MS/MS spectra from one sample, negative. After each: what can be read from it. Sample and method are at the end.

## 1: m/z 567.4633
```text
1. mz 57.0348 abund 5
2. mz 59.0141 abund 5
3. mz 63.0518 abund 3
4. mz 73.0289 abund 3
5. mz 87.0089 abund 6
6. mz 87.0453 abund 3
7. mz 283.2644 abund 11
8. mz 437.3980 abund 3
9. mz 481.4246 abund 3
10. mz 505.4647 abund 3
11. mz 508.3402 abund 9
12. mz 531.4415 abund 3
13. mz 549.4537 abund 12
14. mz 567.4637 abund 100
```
Ion formula C34H63O6-; adduct and structure open. Estimated probability 0.99. Elutes at 6.8 min. CE 28.
Annotated peaks: 567.4637 = C34H63O6- precursor; 549.4537 = C34H61O5- loss of H2O; 531.4415 = C34H59O4- loss of 2 H2O; 505.4647 = C33H61O3- loss of CH2O3; 283.2644 = C18H35O2-; 87.0453 = C4H7O2-; 87.0089 = C3H3O3-; 73.0289 = C3H5O2-; 59.0141 = C2H3O2-; 57.0348 = C3H5O-

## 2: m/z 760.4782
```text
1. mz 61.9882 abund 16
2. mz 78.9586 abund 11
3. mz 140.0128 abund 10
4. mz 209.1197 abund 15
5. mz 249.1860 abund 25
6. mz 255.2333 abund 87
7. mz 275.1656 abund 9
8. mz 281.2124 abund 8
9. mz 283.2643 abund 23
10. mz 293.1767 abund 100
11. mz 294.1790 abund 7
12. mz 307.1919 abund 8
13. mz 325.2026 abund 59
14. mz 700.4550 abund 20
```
Ion formula C39H71NO11P-; adduct and structure open. Class: Glycerophospholipids. Estimated probability 0.96. Elutes at 6.8 min. CE 28.
Annotated peaks: 700.4550 = C37H67NO9P- loss of C2H4O2; 325.2026 = C18H29O5-; 307.1919 = C18H27O4-; 293.1767 = C17H25O4-; 283.2643 = C18H35O2-; 281.2124 = C17H29O3-; 275.1656 = C17H23O3-; 255.2333 = C16H31O2-; 249.1860 = C16H25O2-; 140.0128 = C2H7NO4P-; 78.9586 = O3P-

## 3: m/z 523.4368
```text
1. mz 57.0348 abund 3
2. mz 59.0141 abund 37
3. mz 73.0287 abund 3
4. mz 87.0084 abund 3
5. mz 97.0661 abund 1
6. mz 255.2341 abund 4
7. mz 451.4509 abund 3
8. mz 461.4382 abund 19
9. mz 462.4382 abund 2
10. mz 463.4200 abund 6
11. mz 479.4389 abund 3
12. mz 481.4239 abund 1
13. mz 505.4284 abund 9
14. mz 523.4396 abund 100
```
Tentative composition C32H59O5-. Estimated probability 0.57. Elutes at 6.5 min. CE 28.
Annotated peaks: 523.4396 = C32H59O5- precursor; 505.4284 = C32H57O4- loss of H2O; 461.4382 = C31H57O2- loss of CH2O3; 451.4509 = C30H59O2- loss of C2O3; 255.2341 = C16H31O2-; 87.0084 = C3H3O3-; 73.0287 = C3H5O2-; 59.0141 = C2H3O2-; 57.0348 = C3H5O-

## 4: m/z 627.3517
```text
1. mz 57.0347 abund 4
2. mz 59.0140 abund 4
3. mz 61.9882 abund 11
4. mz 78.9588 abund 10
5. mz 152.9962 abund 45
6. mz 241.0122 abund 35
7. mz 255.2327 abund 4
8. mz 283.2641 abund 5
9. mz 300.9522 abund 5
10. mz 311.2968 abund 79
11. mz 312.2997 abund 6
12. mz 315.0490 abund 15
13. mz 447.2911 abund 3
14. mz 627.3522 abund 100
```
Level 3: LPI 20:0 | C29H57O12P | [M-H]-. Elutes at 6.7 min. CE 28.
Annotated peaks: 627.3522 = C29H56O12P- precursor; 315.0490 = C9H16O10P-; 311.2968 = C20H39O2-; 283.2641 = C18H35O2-; 255.2327 = C16H31O2-; 241.0122 = C6H10O8P-; 152.9962 = C3H6O5P-; 78.9588 = O3P-; 59.0140 = C2H3O2-; 57.0347 = C3H5O-

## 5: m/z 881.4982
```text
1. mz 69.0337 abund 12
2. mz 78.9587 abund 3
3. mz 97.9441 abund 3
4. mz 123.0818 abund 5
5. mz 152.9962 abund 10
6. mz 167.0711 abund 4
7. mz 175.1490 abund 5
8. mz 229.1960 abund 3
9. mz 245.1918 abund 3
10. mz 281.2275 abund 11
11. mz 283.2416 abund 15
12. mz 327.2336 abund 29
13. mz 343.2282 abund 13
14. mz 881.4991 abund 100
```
Tentative composition C50H74O11P-. Elutes at 6.5 min. CE 28.
Annotated peaks: 881.4991 = C50H74O11P- precursor; 343.2282 = C22H31O3-; 327.2336 = C22H31O2-; 281.2275 = C21H29-; 245.1918 = C17H25O-; 229.1960 = C17H25-; 175.1490 = C13H19-; 167.0711 = C9H11O3-; 152.9962 = C3H6O5P-; 123.0818 = C8H11O-; 78.9587 = O3P-; 69.0337 = C4H5O-

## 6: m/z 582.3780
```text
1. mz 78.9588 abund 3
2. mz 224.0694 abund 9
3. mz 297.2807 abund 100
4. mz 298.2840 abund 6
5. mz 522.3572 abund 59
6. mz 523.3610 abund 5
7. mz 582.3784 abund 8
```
Fragments are those of a lysophosphatidylcholine. Mass fits LPC 19:0, C27H56NO7P, as [M+HCOO]-. Elutes at 6.7 min. CE 28.
Annotated peaks: 582.3784 = C28H57NO9P- precursor; 522.3572 = C26H53NO7P- loss of C2H4O2; 297.2807 = C19H37O2-; 224.0694 = C7H15NO5P-

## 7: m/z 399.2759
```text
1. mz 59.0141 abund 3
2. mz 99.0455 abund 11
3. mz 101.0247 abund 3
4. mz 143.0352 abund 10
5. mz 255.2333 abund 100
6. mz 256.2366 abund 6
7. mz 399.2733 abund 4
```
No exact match. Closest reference: Ascorbyl palmitate, CCCCCCCCCCCCCCCC(=O)OCC(O)C1OC(=O)C(O)=C1O ([M-H]- 413.2545), shifted by -13.9793 (+H2 -O). Formula C22H40O6, [M-H]-. Suggests a carbonyl reduced to CH2. The scaffold is a hypothesis. Elutes at 6.5 min. CE 28.
Annotated peaks: 399.2733 = C22H39O6- precursor; 255.2333 = C16H31O2- loss of C6H8O4; 143.0352 = C6H7O4-; 101.0247 = C4H5O3-; 59.0141 = C2H3O2-

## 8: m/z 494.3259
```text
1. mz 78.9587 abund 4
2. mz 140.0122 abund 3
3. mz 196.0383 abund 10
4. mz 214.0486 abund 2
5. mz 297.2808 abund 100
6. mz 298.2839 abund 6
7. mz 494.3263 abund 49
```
Lipid: LPE 19:0 (C24H50NO7P, [M-H]-). Branching and the place of the chain on the backbone are not determined. Elutes at 6.8 min. CE 28.
Annotated peaks: 494.3263 = C24H49NO7P- precursor; 297.2808 = C19H37O2- loss of C5H12NO5P; 196.0383 = C5H11NO5P-; 78.9587 = O3P-

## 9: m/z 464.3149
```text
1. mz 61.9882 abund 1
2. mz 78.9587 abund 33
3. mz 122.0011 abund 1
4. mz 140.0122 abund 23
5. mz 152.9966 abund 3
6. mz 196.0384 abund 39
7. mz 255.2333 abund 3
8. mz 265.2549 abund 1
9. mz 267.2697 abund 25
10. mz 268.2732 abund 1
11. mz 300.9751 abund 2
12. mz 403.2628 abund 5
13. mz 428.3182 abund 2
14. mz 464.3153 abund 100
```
Ion formula C23H47NO6P-; adduct and structure open. Class: Glycerophospholipids. Estimated probability 1.00. Elutes at 6.7 min. CE 28.
Annotated peaks: 464.3153 = C23H47NO6P- precursor; 403.2628 = C21H40O5P- loss of C2H7NO; 267.2697 = C18H35O- loss of C5H12NO5P; 255.2333 = C16H31O2-; 196.0384 = C5H11NO5P-; 152.9966 = C3H6O5P-; 140.0122 = C2H7NO4P-; 78.9587 = O3P-

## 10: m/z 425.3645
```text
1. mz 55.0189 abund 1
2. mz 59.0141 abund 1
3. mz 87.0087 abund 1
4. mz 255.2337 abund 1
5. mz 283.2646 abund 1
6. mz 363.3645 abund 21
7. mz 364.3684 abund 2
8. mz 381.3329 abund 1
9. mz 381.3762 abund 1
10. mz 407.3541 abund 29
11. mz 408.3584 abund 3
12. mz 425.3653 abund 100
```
Ion formula C26H49O4-; adduct and structure open. Class: Fatty Acyls. Estimated probability 1.00. Elutes at 6.6 min. CE 28.
Annotated peaks: 425.3653 = C26H49O4- precursor; 407.3541 = C26H47O3- loss of H2O; 363.3645 = C25H47O- loss of CH2O3; 283.2646 = C18H35O2- loss of C8H14O2

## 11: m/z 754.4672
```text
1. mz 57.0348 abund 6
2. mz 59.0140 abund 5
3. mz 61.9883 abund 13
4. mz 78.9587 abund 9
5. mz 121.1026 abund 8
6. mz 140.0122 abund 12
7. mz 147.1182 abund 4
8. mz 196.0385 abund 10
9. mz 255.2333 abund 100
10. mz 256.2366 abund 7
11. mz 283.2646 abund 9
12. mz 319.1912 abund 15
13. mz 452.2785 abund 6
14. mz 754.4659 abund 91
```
Tentative composition C40H69NO10P-. Class: Glycerophospholipids. Estimated probability 0.78. Elutes at 6.8 min. CE 28.
Annotated peaks: 754.4659 = C40H69NO10P- precursor; 452.2785 = C21H43NO7P-; 319.1912 = C19H27O4-; 283.2646 = C18H35O2-; 255.2333 = C16H31O2-; 196.0385 = C5H11NO5P-; 147.1182 = C11H15-; 140.0122 = C2H7NO4P-; 121.1026 = C9H13-; 78.9587 = O3P-; 59.0140 = C2H3O2-; 57.0348 = C3H5O-

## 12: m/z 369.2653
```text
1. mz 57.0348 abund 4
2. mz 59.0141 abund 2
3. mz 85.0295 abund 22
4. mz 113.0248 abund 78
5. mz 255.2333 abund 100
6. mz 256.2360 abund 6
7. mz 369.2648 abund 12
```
Ion formula C21H37O5-; adduct and structure open. Class: Fatty Acyls. Estimated probability 1.00. Elutes at 6.5 min. CE 28.
Annotated peaks: 369.2648 = C21H37O5- precursor; 255.2333 = C16H31O2- loss of C5H6O3; 113.0248 = C5H5O3-; 85.0295 = C4H5O2-

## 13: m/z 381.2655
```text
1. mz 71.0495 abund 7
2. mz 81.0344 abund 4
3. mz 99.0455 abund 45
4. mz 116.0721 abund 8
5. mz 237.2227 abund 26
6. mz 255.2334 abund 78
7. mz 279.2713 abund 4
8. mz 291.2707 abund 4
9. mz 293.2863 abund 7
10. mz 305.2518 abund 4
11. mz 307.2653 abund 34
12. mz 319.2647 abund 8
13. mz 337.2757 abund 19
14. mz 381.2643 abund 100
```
Likely formula C22H38O5 ([M-H]-, ion C22H37O5-). Estimated probability 0.90. Elutes at 6.7 min. CE 28.
Annotated peaks: 381.2643 = C22H37O5- precursor; 337.2757 = C21H37O3- loss of CO2; 319.2647 = C21H35O2- loss of CH2O3; 307.2653 = C20H35O2- loss of C2H2O3; 293.2863 = C20H37O- loss of C2O4; 291.2707 = C20H35O- loss of C2H2O4; 255.2334 = C16H31O2- loss of C6H6O3; 237.2227 = C16H29O- loss of C6H8O4; 99.0455 = C5H7O2-; 81.0344 = C5H5O-; 71.0495 = C4H7O-

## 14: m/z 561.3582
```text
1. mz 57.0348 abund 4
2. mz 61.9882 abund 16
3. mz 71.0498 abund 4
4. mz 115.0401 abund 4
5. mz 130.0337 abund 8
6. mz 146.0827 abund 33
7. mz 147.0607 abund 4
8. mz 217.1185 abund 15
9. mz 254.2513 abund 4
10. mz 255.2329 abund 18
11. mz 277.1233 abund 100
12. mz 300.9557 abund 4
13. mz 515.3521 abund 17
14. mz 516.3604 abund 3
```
Ion formula C28H53N2O7S-; adduct and structure open. Estimated probability 0.91. Elutes at 6.8 min. CE 28.
Annotated peaks: 515.3521 = C27H51N2O5S- loss of CH2O2; 255.2329 = C16H31O2-; 146.0827 = C6H12NO3-; 130.0337 = C5H8NOS-; 57.0348 = C3H5O-

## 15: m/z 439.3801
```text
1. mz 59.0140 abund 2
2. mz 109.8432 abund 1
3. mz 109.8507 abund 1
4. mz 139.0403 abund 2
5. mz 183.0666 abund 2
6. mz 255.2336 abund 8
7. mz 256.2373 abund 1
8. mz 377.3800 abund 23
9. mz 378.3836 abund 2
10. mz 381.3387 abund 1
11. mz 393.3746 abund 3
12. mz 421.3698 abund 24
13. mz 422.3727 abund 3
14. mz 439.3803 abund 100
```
Ion formula C27H51O4-; adduct and structure open. Estimated probability 0.99. Elutes at 6.8 min. CE 28.
Annotated peaks: 439.3803 = C27H51O4- precursor; 421.3698 = C27H49O3- loss of H2O; 393.3746 = C26H49O2- loss of CH2O2; 381.3387 = C24H45O3- loss of C3H6O; 377.3800 = C26H49O- loss of CH2O3; 255.2336 = C16H31O2- loss of C11H20O2; 139.0403 = C7H7O3-; 59.0140 = C2H3O2-

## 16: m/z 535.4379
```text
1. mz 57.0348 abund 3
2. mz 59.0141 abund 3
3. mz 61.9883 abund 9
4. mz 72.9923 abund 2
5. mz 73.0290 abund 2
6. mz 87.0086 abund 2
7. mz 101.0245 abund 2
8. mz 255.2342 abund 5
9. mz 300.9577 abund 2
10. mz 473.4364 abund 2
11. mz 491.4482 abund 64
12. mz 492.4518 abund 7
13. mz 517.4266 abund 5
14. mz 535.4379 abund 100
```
Ion formula C33H59O5-; adduct and structure open. Class: Fatty Acyls. Estimated probability 0.99. Elutes at 6.6 min. CE 28.
Annotated peaks: 535.4379 = C33H59O5- precursor; 517.4266 = C33H57O4- loss of H2O; 491.4482 = C32H59O3- loss of CO2; 255.2342 = C16H31O2-; 59.0141 = C2H3O2-; 57.0348 = C3H5O-

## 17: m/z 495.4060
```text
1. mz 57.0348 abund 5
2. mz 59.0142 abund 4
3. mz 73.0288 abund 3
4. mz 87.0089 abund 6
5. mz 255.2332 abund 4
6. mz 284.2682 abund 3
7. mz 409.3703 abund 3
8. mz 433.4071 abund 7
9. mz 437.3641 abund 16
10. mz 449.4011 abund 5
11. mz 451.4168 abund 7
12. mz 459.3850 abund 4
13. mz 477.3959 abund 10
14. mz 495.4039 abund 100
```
Ion formula C30H55O5-; adduct and structure open. Estimated probability 0.98. Elutes at 6.5 min. CE 28.
Annotated peaks: 495.4039 = C30H55O5- precursor; 477.3959 = C30H53O4- loss of H2O; 459.3850 = C30H51O3- loss of 2 H2O; 451.4168 = C29H55O3- loss of CO2; 449.4011 = C29H53O3- loss of CH2O2; 437.3641 = C27H49O4- loss of C3H6O; 433.4071 = C29H53O2- loss of CH2O3; 409.3703 = C26H49O3- loss of C4H6O2; 255.2332 = C16H31O2-; 87.0089 = C3H3O3-; 73.0288 = C3H5O2-; 59.0142 = C2H3O2-; 57.0348 = C3H5O-

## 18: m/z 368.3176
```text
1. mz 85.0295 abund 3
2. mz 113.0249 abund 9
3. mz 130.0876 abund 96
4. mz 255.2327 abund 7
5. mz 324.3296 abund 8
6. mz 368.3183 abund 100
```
Likely formula C22H43NO3 ([M-H]-, ion C22H42NO3-). Class: Carboxylic acids and derivatives. Estimated probability 0.98. Elutes at 6.8 min. CE 28.
Candidates for C22H43NO3 [M-H]-, with the chance of each: Leu-C16:0, CCCCCCCCCCCCCCCC(=O)NC(CC(C)C)C(=O)O: 30%; N-Palmitoyl isoleucine, CCCCCCCCCCCCCCCC(=O)NC(C(=O)O)C(C)CC: 12%; none of these: 58%
Annotated peaks: 368.3183 = C22H42NO3- precursor; 255.2327 = C16H31O2- loss of C6H11NO; 130.0876 = C6H12NO2-; 113.0249 = C5H5O3-

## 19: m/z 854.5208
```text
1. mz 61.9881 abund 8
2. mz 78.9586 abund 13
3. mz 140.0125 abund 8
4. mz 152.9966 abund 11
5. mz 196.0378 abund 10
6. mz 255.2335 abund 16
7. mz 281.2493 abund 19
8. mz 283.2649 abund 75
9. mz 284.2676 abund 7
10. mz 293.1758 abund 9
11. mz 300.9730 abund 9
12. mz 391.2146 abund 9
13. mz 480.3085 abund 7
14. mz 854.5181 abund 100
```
Ion formula C45H77NO12P-; adduct and structure open. Estimated probability 0.94. Elutes at 6.9 min. CE 28.
Annotated peaks: 854.5181 = C45H77NO12P- precursor; 480.3085 = C23H47NO7P-; 391.2146 = C22H31O6-; 293.1758 = C17H25O4-; 283.2649 = C18H35O2-; 281.2493 = C18H33O2-; 255.2335 = C16H31O2-; 196.0378 = C5H11NO5P-; 152.9966 = C3H6O5P-; 140.0125 = C2H7NO4P-; 78.9586 = O3P-

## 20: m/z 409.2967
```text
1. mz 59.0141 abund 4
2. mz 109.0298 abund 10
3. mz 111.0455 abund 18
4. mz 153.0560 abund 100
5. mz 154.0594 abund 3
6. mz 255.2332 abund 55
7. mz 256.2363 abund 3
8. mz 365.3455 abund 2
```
Ion formula C24H41O5-; adduct and structure open. Class: Fatty Acyls. Estimated probability 0.92. Elutes at 6.5 min. CE 28.
Annotated peaks: 255.2332 = C16H31O2- loss of C8H10O3; 153.0560 = C8H9O3-; 111.0455 = C6H7O2-; 109.0298 = C6H5O2-

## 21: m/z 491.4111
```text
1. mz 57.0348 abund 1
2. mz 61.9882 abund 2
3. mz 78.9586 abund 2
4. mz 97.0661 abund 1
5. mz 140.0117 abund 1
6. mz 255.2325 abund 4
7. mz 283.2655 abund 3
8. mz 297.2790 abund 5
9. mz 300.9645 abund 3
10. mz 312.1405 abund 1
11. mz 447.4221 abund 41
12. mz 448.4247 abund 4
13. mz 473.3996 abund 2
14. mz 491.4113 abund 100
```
Likely formula C31H56O4 ([M-H]-, ion C31H55O4-). Class: Fatty Acyls. Estimated probability 0.96. Elutes at 6.9 min. CE 28.
Annotated peaks: 491.4113 = C31H55O4- precursor; 473.3996 = C31H53O3- loss of H2O; 447.4221 = C30H55O2- loss of CO2; 283.2655 = C18H35O2-; 255.2325 = C16H31O2-

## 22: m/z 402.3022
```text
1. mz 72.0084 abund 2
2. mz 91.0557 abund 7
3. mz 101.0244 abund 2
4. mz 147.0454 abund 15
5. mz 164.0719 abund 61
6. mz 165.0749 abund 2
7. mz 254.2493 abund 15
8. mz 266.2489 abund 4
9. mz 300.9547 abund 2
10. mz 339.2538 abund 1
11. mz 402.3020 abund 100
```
Ion formula C25H40NO3-; adduct and structure open. Class: Carboxylic acids and derivatives. Estimated probability 1.00. Elutes at 6.6 min. CE 28.
Annotated peaks: 402.3020 = C25H40NO3- precursor; 266.2489 = C17H32NO- loss of C8H8O2; 254.2493 = C16H32NO- loss of C9H8O2; 164.0719 = C9H10NO2-; 147.0454 = C9H7O2-; 91.0557 = C7H7-

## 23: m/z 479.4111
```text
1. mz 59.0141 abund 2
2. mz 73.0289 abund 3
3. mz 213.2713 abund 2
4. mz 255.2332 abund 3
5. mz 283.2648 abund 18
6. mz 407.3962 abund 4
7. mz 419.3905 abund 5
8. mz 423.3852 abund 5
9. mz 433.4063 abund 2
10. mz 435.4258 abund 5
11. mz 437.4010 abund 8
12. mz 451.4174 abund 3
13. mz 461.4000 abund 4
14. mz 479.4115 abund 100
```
Ion formula C30H55O4-; adduct and structure open. Estimated probability 1.00. Elutes at 6.9 min. CE 28.
Annotated peaks: 479.4115 = C30H55O4- precursor; 461.4000 = C30H53O3- loss of H2O; 451.4174 = C29H55O3- loss of CO; 437.4010 = C28H53O3- loss of C2H2O; 433.4063 = C29H53O2- loss of CH2O2; 423.3852 = C27H51O3- loss of C3H4O; 419.3905 = C28H51O2- loss of C2H4O2; 283.2648 = C18H35O2- loss of C12H20O2; 255.2332 = C16H31O2-; 73.0289 = C3H5O2-; 59.0141 = C2H3O2-

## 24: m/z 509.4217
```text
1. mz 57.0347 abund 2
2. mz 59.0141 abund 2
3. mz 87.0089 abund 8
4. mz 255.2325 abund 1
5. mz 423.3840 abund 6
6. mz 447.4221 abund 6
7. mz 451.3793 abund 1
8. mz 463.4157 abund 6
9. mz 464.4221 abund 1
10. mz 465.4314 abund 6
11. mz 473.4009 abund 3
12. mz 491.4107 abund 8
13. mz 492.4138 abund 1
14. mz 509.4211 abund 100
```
Ion formula C31H57O5-; adduct and structure open. Estimated probability 0.99. Elutes at 6.7 min. CE 28.
Annotated peaks: 509.4211 = C31H57O5- precursor; 491.4107 = C31H55O4- loss of H2O; 473.4009 = C31H53O3- loss of 2 H2O; 465.4314 = C30H57O3- loss of CO2; 463.4157 = C30H55O3- loss of CH2O2; 451.3793 = C28H51O4- loss of C3H6O; 447.4221 = C30H55O2- loss of CH2O3; 423.3840 = C27H51O3- loss of C4H6O2; 255.2325 = C16H31O2-; 87.0089 = C3H3O3-; 59.0141 = C2H3O2-; 57.0347 = C3H5O-

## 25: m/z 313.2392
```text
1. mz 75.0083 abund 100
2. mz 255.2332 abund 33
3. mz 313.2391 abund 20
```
Ion formula C18H33O4-; adduct and structure open. Estimated probability 0.93. Elutes at 6.5 min. CE 28.
Annotated peaks: 313.2391 = C18H33O4- precursor; 255.2332 = C16H31O2- loss of C2H2O2; 75.0083 = C2H3O3-

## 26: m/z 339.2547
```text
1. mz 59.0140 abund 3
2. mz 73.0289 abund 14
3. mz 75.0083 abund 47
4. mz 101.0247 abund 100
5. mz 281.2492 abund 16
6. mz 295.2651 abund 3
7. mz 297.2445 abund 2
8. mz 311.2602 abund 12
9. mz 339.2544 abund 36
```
Likely formula C20H36O4 ([M-H]-, ion C20H35O4-). Estimated probability 0.97. Elutes at 6.5 min. CE 28.
Annotated peaks: 339.2544 = C20H35O4- precursor; 311.2602 = C19H35O3- loss of CO; 281.2492 = C18H33O2- loss of C2H2O2; 101.0247 = C4H5O3-; 75.0083 = C2H3O3-; 73.0289 = C3H5O2-

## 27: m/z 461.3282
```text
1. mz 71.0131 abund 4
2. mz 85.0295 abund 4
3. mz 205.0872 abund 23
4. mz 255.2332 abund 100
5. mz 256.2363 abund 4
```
Tentative composition C28H45O5-. Estimated probability 0.89. Elutes at 6.6 min. CE 28.
Annotated peaks: 255.2332 = C16H31O2-; 205.0872 = C12H13O3-; 85.0295 = C4H5O2-

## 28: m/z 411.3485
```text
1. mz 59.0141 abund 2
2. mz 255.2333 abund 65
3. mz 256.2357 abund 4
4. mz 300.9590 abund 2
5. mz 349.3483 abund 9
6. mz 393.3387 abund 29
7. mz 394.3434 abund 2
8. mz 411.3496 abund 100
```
Likely formula C25H48O4 ([M-H]-, ion C25H47O4-). Estimated probability 0.97. Elutes at 6.5 min. CE 28.
Annotated peaks: 411.3496 = C25H47O4- precursor; 393.3387 = C25H45O3- loss of H2O; 349.3483 = C24H45O- loss of CH2O3; 255.2333 = C16H31O2- loss of C9H16O2

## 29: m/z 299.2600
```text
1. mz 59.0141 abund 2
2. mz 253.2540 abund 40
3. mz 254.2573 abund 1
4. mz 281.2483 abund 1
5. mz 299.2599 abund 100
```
Ion formula C18H35O3-; adduct and structure open. Class: Fatty Acyls. Estimated probability 1.00. Elutes at 6.9 min. CE 28.
Annotated peaks: 299.2599 = C18H35O3- precursor; 253.2540 = C17H33O- loss of CH2O2

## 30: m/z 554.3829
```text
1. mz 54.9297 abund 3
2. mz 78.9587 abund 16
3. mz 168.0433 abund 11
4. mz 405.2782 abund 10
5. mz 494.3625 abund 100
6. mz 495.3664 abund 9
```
Ion formula C27H57NO8P-; adduct and structure open. Class: Glycerophospholipids. Estimated probability 0.98. Elutes at 6.7 min. CE 28.
Annotated peaks: 494.3625 = C25H53NO6P- loss of C2H4O2; 405.2782 = C21H42O5P- loss of C6H15NO3; 168.0433 = C4H11NO4P-; 78.9587 = O3P-

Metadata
Source: Mus musculus
Mass spectrometer: Thermo Q Exactive HF hybrid Orbitrap
This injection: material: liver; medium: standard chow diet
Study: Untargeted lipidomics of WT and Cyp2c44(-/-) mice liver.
